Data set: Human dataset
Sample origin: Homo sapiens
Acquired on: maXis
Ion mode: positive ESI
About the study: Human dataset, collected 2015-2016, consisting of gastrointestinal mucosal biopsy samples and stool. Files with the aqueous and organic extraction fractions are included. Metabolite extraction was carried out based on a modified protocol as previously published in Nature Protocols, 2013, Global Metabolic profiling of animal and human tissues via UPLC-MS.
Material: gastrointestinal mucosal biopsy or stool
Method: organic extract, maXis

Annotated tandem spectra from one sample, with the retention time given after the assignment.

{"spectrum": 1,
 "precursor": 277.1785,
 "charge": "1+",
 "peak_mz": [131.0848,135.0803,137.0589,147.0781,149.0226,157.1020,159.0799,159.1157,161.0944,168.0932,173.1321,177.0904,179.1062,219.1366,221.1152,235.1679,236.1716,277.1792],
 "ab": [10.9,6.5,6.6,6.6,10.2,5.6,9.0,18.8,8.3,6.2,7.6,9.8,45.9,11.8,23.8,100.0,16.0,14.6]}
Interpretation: C17H25O3+; most likely C17H24O3 as [M+H]+. No structure assigned. Confidence 0.91. Elutes at 392 s.
Assigned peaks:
- m/z 131.0848 C10H11+
- m/z 135.0803 C9H11O+
- m/z 137.0589 C8H9O2+
- m/z 149.0226 C8H5O3+
- m/z 159.0799 C11H11O+
- m/z 159.1157 C12H15+
- m/z 161.0944 C11H13O+
- m/z 173.1321 C13H17+
- m/z 177.0904 C11H13O2+
- m/z 179.1062 C11H15O2+
- m/z 219.1366 C14H19O2+
- m/z 221.1152 C13H17O3+
- m/z 235.1679 C15H23O2+
- m/z 277.1792 C17H25O3+ (precursor)
Possible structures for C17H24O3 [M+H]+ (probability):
- (2,6-ditert-butyl-4-formylphenyl) acetate, CC(=O)Oc1c(C(C)(C)C)cc(C=O)cc1C(C)(C)C 0.25
- C=C1C(C2C(CCC(C)=O)C2(C)C)=CCC1OC(C)=O 0.09
- CC(=O)Oc1c(C)cc2c(c1O)C(C)CCC2C(C)C 0.03
- (3,6-ditert-butyl-2-formylphenyl) acetate, CC(=O)Oc1c(C(C)(C)C)ccc(C(C)(C)C)c1C=O 0.03
- not listed 0.60

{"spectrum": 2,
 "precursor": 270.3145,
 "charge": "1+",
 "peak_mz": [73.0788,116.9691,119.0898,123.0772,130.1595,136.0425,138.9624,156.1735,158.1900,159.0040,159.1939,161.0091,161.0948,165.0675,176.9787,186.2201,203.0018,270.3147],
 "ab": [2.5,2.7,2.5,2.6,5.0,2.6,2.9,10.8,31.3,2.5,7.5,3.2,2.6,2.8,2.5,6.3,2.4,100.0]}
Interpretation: Composition C18H40N+; not identified further. Class: Organonitrogen compounds. Possibly formed in the source. Confidence 1.00. Elutes at 338 s.
Assigned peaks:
- m/z 156.1735 C10H22N+
- m/z 158.1900 C10H24N+
- m/z 186.2201 C12H28N+
- m/z 270.3147 C18H40N+ (precursor)

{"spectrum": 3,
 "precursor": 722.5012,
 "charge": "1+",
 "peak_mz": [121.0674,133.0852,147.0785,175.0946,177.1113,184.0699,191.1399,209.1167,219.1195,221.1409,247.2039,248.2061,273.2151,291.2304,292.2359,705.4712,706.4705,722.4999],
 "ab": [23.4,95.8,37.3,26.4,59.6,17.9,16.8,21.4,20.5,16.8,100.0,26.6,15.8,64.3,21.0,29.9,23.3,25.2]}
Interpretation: Composition C37H72NO12+; not identified further. Confidence 0.93. Elutes at 400 s.
Assigned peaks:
- m/z 133.0852 C6H13O3+
- m/z 175.0946 C8H15O4+
- m/z 177.1113 C8H17O4+
- m/z 209.1167 C12H17O3+
- m/z 221.1409 C13H19NO2+•
- m/z 247.2039 C17H27O+
- m/z 291.2304 C19H31O2+
- m/z 705.4712 C37H69O12+
- m/z 706.4705 C36H68NO12+
- m/z 722.4999 C37H72NO12+ (precursor)

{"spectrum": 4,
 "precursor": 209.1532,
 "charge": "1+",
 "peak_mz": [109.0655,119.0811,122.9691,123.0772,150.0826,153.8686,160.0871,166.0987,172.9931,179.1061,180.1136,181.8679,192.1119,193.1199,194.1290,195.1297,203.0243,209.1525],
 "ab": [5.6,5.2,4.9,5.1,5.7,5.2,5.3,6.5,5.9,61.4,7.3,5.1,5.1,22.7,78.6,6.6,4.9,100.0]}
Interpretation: Composition C13H21O2+; not identified further. Confidence 0.94. Elutes at 258 s.
Assigned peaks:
- m/z 179.1061 C11H15O2+
- m/z 194.1290 C12H18O2+•
- m/z 209.1525 C13H21O2+ (precursor)

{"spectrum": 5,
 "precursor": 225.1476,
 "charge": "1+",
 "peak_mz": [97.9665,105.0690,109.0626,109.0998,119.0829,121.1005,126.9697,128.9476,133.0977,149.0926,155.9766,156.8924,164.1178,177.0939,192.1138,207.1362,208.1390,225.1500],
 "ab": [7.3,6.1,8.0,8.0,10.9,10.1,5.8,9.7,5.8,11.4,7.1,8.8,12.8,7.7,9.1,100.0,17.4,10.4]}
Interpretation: Composition C13H21O3+; not identified further. Confidence 0.97. Elutes at 327 s.
Assigned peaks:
- m/z 105.0690 C8H9+
- m/z 109.0998 C8H13+
- m/z 121.1005 C9H13+
- m/z 164.1178 C11H16O+•
- m/z 207.1362 C13H19O2+
- m/z 225.1500 C13H21O3+ (precursor)

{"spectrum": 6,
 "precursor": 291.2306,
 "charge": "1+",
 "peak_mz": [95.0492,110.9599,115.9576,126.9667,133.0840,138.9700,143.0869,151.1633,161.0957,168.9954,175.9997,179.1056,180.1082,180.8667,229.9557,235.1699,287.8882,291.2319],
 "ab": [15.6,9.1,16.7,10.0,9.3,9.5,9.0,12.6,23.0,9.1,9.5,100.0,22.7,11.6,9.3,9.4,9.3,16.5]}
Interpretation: Composition C19H31O2+; not identified further. Confidence 0.92. Elutes at 484 s.
Assigned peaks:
- m/z 95.0492 C6H7O+
- m/z 161.0957 C11H13O+
- m/z 179.1056 C11H15O2+
- m/z 291.2319 C19H31O2+ (precursor)

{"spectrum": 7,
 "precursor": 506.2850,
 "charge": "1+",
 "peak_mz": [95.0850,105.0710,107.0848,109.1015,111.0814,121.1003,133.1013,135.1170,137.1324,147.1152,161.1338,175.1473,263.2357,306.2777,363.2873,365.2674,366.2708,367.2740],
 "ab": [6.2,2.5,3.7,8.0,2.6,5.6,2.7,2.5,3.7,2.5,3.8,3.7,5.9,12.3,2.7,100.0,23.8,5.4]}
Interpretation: Best ion formula, uncertain: C24H45NO8P+. Elutes at 357 s.
Assigned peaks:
- m/z 95.0850 C7H11+
- m/z 109.1015 C8H13+
- m/z 121.1003 C9H13+
- m/z 263.2357 C18H31O+
- m/z 306.2777 C20H36NO+
- m/z 365.2674 C22H37O4+
